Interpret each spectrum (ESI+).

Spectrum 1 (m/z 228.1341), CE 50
peaks = [(84.0808, 100, "C5H10N+"), (211.1449, 95), (127.0869, 90, "C6H11N2O+"), (72.0808, 65, "C4H10N+"), (112.0760, 64, "C6H10NO+"), (99.0918, 56, "C5H11N2+"), (183.1485, 43), (99.0555, 34, "C4H7N2O+"), (70.0652, 32, "C4H8N+"), (67.0542, 27, "C5H7+")]
Annotation?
Composition C10H18N3O3+; not identified further. This ion alone may not settle the call. (p = 0.97). Retention time: 3.0 min.

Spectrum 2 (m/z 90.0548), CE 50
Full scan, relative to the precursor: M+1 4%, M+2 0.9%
peaks = [(44.0494, 100, "C2H6N+ loss of CH2O2"), (90.0551, 5, "C3H8NO2+ precursor")]
Annotation?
Composition C3H8NO2+; not identified further. (p = 1.00). Retention time: 3.0 min.
Chance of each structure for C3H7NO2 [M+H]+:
- Alanine, CC(N)C(=O)O (26%)
- Sarcosine, CNCC(=O)O (4%)
- beta-Alanine, NCCC(=O)O (4%)
- something else (66%)

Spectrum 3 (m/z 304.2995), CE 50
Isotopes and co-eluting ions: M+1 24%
peaks = [(91.0541, 100, "C7H7+"), (58.0650, 37, "C3H8N+"), (304.2993, 30, "C21H38N+ precursor"), (212.2370, 20, "C14H30N+ loss of C7H8")]
Identity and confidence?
[M]+ of C21H38N: Benzododecinium, CCCCCCCCCCCC[N+](C)(C)Cc1ccccc1, or an isomer much like it. (p = 0.97). Retention time: 3.0 min.
Chance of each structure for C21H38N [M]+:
- Benzododecinium, CCCCCCCCCCCC[N+](C)(C)Cc1ccccc1 (97%)
- something else (3%)

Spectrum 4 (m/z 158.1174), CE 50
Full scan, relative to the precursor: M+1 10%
peaks = [(112.1119, 100, "C7H14N+ loss of CH2O2"), (158.1171, 33, "C8H16NO2+ precursor"), (56.0495, 22, "C3H6N+"), (84.0443, 14, "C4H6NO+ loss of C4H10O"), (112.0758, 11, "C6H10NO+ loss of C2H6O"), (70.0653, 10, "C4H8N+ loss of C4H8O2"), (44.9677, 7)]
What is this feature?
Ion C8H16NO2+, likely [M+H]+ of C8H15NO2; structure open. (p = 0.82). Retention time: 3.0 min.
Chance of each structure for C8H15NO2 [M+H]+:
- 2-(ethenylamino)-4-methylpentanoic acid, C=CNC(CC(C)C)C(=O)O (15%)
- 2-methyl-4-(2-methylpropyl)-1,3-oxazolidin-5-one, CC(C)CC1NC(C)OC1=O (9%)
- 2-(pentylideneamino)propanoic acid, CCCCC=NC(C)C(=O)O (6%)
- C=CNC(C(=O)O)C(C)CC (in silico) (5%)
- something else (65%)

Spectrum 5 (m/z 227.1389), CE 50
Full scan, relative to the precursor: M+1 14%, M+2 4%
peaks = [(70.0652, 100, "C4H8N+"), (58.0652, 83, "C3H8N+"), (86.0966, 81, "C5H12N+"), (153.1391, 62, "C9H17N2+ loss of C2H2O3"), (181.1337, 55, "C10H17N2O+ loss of CH2O2"), (68.0494, 50, "C4H6N+"), (227.1385, 39, "C11H19N2O3+ precursor"), (113.0711, 34, "C5H9N2O+"), (114.0554, 31, "C5H8NO2+"), (69.0698, 23, "C5H9+")]
What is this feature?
Ion C11H19N2O3+, likely [M+H]+ of C11H18N2O3; structure open. (p = 0.94). Retention time: 3.0 min.
Chance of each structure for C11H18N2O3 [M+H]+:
- cyclo(L-Leu-L-4-Hyp), CC(C)CC1NC(=O)C2CC(O)CN2C1=O (12%)
- CC(C)CC1NC(=O)C2C(O)CCN2C1=O (10%)
- CCC(C)C1NC(=O)C2C(O)CCN2C1=O (7%)
- CCC(C)C1NC(=O)C2CCC(O)N2C1=O (4%)
- Staphyloamide A, CCC(C)C1NC(=O)C2(O)CCCN2C1=O (4%)
- something else (63%)

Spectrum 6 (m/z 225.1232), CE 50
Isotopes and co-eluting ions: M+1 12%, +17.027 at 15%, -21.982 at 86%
peaks = [(84.0444, 100, "C4H6NO+"), (98.0600, 84, "C5H8NO+"), (86.0965, 77, "C5H12N+"), (111.0553, 44, "C5H7N2O+"), (83.0604, 29, "C4H7N2+"), (225.1251, 26, "C11H17N2O3+ precursor"), (75.9372, 26), (70.0653, 23, "C4H8N+"), (91.0370, 19)]
Identity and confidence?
Composition C11H17N2O3+; not identified further. (p = 1.00). Retention time: 3.0 min.

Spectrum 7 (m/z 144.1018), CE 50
peaks = [(98.0963, 100, "C6H12N+ loss of CH2O2"), (98.0600, 63, "C5H8NO+ loss of C2H6O"), (70.0650, 58, "C4H8N+ loss of C3H6O2"), (144.1020, 24, "C7H14NO2+ precursor"), (56.0496, 10, "C3H6N+ loss of C4H8O2"), (55.0541, 8, "C4H7+ loss of C3H7NO2"), (72.0808, 6, "C4H10N+ loss of C3H4O2")]
Best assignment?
Composition C7H14NO2+; not identified further. (p = 1.00). Retention time: 3.0 min.

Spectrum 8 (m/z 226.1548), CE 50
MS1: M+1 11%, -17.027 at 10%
peaks = [(209.1282, 100, "C11H17N2O2+ loss of NH3"), (70.0650, 75, "C4H8N+"), (125.0712, 74, "C6H9N2O+"), (84.0811, 31, "C5H10N+"), (226.1562, 26, "C11H20N3O2+ precursor"), (115.0865, 20, "C5H11N2O+"), (146.0998, 15), (71.0030, 14), (156.9630, 14), (57.0774, 14), (59.0747, 13), (54.9094, 12)]
Best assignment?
Ion C11H20N3O2+, likely [M+H]+ of C11H19N3O2; structure open. (p = 0.78). Retention time: 3.0 min.
Chance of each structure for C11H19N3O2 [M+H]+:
- NCCCCC1NC(=O)C2CCCN2C1=O (30%)
- something else (70%)

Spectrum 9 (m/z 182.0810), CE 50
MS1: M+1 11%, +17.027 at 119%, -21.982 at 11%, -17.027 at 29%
peaks = [(136.0757, 100, "C8H10NO+ loss of CH2O2"), (109.0760, 55), (119.0500, 52, "C8H7O+ loss of CH5NO2"), (91.0543, 44, "C7H7+ loss of C2H5NO3")]
Which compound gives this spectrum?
Ion C9H12NO3+, likely [M+H]+ of C9H11NO3; structure open. (p = 0.94). Retention time: 3.0 min.
Chance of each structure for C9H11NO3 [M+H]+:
- 3-Hydroxyphenylalanine, NC(Cc1cccc(O)c1)C(=O)O (26%)
- o-Tyrosine, NC(Cc1ccccc1O)C(=O)O (4%)
- Tyrosine, NC(Cc1ccc(O)cc1)C(=O)O (3%)
- something else (67%)

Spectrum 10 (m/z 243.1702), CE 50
peaks = [(98.0600, 100, "C5H8NO+"), (98.0965, 85, "C6H12N+"), (84.0806, 46, "C5H10N+"), (70.0651, 41, "C4H8N+"), (84.0444, 33, "C4H6NO+"), (86.0965, 28, "C5H12N+"), (126.0552, 23, "C6H8NO2+"), (197.1290, 16, "C10H17N2O2+ loss of C2H6O")]
Annotation?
Composition C12H23N2O3+; not identified further. (p = 0.96). Retention time: 3.0 min.

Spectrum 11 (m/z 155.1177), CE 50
peaks = [(155.1176, 100, "C8H15N2O+ precursor"), (86.0964, 82, "C5H12N+ loss of C3H3NO"), (84.0810, 68, "C5H10N+ loss of C3H5NO"), (70.0650, 52, "C4H8N+ loss of C4H7NO"), (48.0169, 45), (45.9795, 41), (153.0956, 40)]
Which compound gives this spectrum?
Composition C8H15N2O+; not identified further. (p = 0.93). Retention time: 3.0 min.
Chance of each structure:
- C[N+]12CCCC1C(=O)NCC2 as [M]+ (10%)
- 4-piperidin-1-yl-4,5-dihydro-1,3-oxazole, C1=NC(N2CCCCC2)CO1 as [M+H]+ (3%)
- something else (87%)

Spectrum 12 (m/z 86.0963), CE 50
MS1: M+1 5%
peaks = [(86.0963, 100, "C5H12N+ precursor"), (44.0494, 36, "C2H6N+ loss of C3H6"), (69.0697, 13, "C5H9+ loss of NH3"), (41.0385, 9, "C3H5+ loss of C2H7N"), (43.0541, 9, "C3H7+ loss of C2H5N"), (42.0337, 3, "C2H4N+ loss of C3H8"), (57.0573, 2), (69.0334, 2)]
Which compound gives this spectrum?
Composition C5H12N+; not identified further. May be an in-source fragment. (p = 1.00). Retention time: 3.0 min.

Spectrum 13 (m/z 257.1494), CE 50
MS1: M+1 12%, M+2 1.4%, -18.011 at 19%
peaks = [(98.0963, 100, "C6H12N+"), (98.0600, 94, "C5H8NO+"), (70.0650, 52, "C4H8N+"), (126.0553, 24, "C6H8NO2+"), (112.1123, 7, "C7H14N+"), (57.9617, 5)]
Annotation?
Composition C12H21N2O4+; not identified further. Class: Carboxylic acids and derivatives. (p = 0.90). Retention time: 3.0 min.
Chance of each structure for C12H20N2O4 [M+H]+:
- CCC(C)C(NC(=O)C1CCCN1C=O)C(=O)O (in silico) (6%)
- CC(C)CC(NC(=O)C1CCCN1C=O)C(=O)O (in silico) (4%)
- something else (90%)

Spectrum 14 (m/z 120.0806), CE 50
peaks = [(120.0806, 100, "C8H10N+ precursor"), (103.0541, 55, "C8H7+ loss of NH3"), (74.0600, 32), (56.0494, 31, "C3H6N+ loss of C5H4"), (93.0698, 10, "C7H9+ loss of HCN"), (91.0541, 7, "C7H7+ loss of CH3N"), (102.0550, 6), (77.0383, 4, "C6H5+ loss of C2H5N"), (57.0334, 3), (84.0442, 2), (95.0489, 2)]
What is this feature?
Composition C8H10N+; not identified further. May be an in-source fragment. (p = 1.00). Retention time: 3.0 min.

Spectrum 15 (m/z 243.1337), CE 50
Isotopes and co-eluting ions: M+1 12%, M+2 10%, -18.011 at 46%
peaks = [(98.0601, 100, "C5H8NO+"), (98.0964, 94, "C6H12N+"), (70.0650, 79, "C4H8N+"), (84.0806, 48, "C5H10N+"), (86.0966, 36, "C5H12N+"), (84.0443, 32, "C4H6NO+"), (126.0553, 18, "C6H8NO2+"), (226.1638, 13), (208.0969, 10, "C11H14NO3+ loss of H2O + NH3"), (84.1159, 9)]
Annotation?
Composition C11H19N2O4+; not identified further. (p = 0.99). Retention time: 3.0 min.

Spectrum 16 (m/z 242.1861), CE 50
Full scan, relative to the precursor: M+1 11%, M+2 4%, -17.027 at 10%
peaks = [(225.1596, 100, "C12H21N2O2+ loss of NH3"), (84.0805, 62, "C5H10N+"), (86.0965, 59, "C5H12N+"), (141.1024, 51, "C7H13N2O+"), (85.0396, 42, "C3H5N2O+"), (113.1076, 34, "C6H13N2+"), (197.1656, 27, "C11H21N2O+ loss of CH3NO"), (112.0756, 23, "C6H10NO+"), (152.1431, 19, "C10H18N+ loss of C2H6N2O2"), (242.1854, 16, "C12H24N3O2+ precursor"), (129.1027, 16, "C6H13N2O+"), (150.9788, 14), (172.1770, 13)]
Annotation?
Composition C12H24N3O2+; not identified further. (p = 0.98). Retention time: 3.0 min.

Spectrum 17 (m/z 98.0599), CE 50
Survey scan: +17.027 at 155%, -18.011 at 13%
peaks = [(70.0650, 100, "C4H8N+ loss of CO"), (98.0601, 28, "C5H8NO+ precursor"), (55.0543, 8, "C4H7+ loss of HNCO")]
Which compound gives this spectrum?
Composition C5H8NO+; not identified further. (p = 1.00). Retention time: 3.0 min.
Chance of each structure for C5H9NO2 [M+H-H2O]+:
- Proline, O=C(O)C1CCCN1 (14%)
- something else (86%)

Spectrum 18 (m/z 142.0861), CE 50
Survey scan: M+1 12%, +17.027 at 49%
peaks = [(70.0651, 100, "C4H8N+ loss of C3H4O2"), (142.0861, 73, "C7H12NO2+ precursor"), (96.0808, 35, "C6H10N+ loss of CH2O2"), (114.0917, 16, "C6H12NO+ loss of CO")]
Best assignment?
Composition C7H12NO2+; not identified further. (p = 1.00). Retention time: 3.0 min.
Chance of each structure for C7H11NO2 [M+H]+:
- CC1OC(=O)C2CCCN12 (14%)
- something else (86%)

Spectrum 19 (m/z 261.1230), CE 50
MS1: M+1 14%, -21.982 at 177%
peaks = [(136.0762, 100, "C8H10NO+"), (70.0650, 62, "C4H8N+"), (107.0493, 54, "C7H7O+"), (120.0806, 47, "C8H10N+"), (160.1124, 40, "C11H14N+"), (60.0161, 30), (90.9099, 29)]
Best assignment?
[M+H]+ of C14H16N2O3: cyclo(tyrosyl-prolyl), O=C1NC(Cc2ccc(O)cc2)C(=O)N2CCCC12, or an isomer much like it. (p = 0.90). Retention time: 3.0 min.
Chance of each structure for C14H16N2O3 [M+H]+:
- cyclo(tyrosyl-prolyl), O=C1NC(Cc2ccc(O)cc2)C(=O)N2CCCC12 (45%)
- something else (55%)

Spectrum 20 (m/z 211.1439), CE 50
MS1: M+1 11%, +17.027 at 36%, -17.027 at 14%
peaks = [(98.0600, 100, "C5H8NO+"), (70.0650, 82, "C4H8N+"), (86.0963, 21, "C5H12N+"), (211.1449, 18, "C11H19N2O2+ precursor"), (111.0553, 12, "C5H7N2O+"), (72.0807, 11, "C4H10N+"), (126.0548, 10, "C6H8NO2+ loss of C5H11N"), (183.1478, 6), (114.0926, 5), (84.0446, 5, "C4H6NO+"), (183.1138, 4), (89.8768, 4)]
Best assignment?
Composition C11H19N2O2+; not identified further. (p = 1.00). Retention time: 3.0 min.

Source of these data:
Mass spectrometer: Thermo Orbitrap Exploris 240
Run type: blank
This injection: material: Bacterial cells
Dataset: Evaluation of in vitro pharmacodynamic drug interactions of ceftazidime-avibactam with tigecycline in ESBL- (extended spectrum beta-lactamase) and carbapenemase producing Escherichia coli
